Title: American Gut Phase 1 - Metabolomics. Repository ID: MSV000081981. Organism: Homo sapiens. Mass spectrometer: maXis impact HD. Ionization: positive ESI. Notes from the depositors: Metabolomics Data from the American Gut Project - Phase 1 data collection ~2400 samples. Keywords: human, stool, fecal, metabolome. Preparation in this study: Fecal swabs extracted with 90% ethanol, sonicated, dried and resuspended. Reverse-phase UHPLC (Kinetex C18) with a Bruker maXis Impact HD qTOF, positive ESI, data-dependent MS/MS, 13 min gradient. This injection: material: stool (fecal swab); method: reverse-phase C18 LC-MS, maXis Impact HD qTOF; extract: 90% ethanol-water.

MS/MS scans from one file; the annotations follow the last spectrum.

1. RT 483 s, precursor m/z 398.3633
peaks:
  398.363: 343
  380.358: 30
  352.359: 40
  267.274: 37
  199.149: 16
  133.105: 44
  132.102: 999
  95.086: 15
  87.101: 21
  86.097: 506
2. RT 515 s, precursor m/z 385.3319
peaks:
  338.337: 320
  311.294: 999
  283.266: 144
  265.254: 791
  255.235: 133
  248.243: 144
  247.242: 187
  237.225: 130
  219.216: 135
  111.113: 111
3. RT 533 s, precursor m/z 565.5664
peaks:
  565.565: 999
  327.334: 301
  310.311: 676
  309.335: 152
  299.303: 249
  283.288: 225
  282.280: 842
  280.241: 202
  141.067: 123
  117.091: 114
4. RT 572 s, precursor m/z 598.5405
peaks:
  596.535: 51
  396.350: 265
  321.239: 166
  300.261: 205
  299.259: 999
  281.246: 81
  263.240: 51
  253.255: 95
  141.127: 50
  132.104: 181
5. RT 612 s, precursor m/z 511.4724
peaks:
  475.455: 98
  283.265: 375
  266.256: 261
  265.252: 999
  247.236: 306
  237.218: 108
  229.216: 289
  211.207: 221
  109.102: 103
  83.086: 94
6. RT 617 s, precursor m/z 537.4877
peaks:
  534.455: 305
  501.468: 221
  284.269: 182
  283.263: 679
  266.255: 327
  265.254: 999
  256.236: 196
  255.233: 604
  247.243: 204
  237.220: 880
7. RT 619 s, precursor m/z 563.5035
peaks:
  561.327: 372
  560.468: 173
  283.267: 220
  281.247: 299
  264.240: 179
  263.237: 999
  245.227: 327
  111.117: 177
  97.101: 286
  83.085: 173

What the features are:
1 (398.3633): Fragments: 132.102 C6H14NO2+, 95.086 C7H11+, 86.097 C5H12N+. Level 2: C24H47NO3 | [M+H]+ | CCCCCCCCCCCCCCCCCC(=O)NC(CC(C)C)C(=O)O Branching and double-bond position are not determined by this spectrum.
2 (385.3319): Composition C23H45O4+; not identified further.
3 (565.5664): Unknown.
4 (598.5405): Composition C36H72NO5+; not identified further.
5 (511.4724): Composition C32H63O4+; not identified further.
6 (537.4877): Peaks explained: 283.263 C18H35O2+, 265.254 C18H33O+, 255.233 C16H31O2+. Composition C34H65O4+; not identified further. Likely class: Fatty Acyls.
7 (563.5035): Composition C36H67O4+; not identified further.
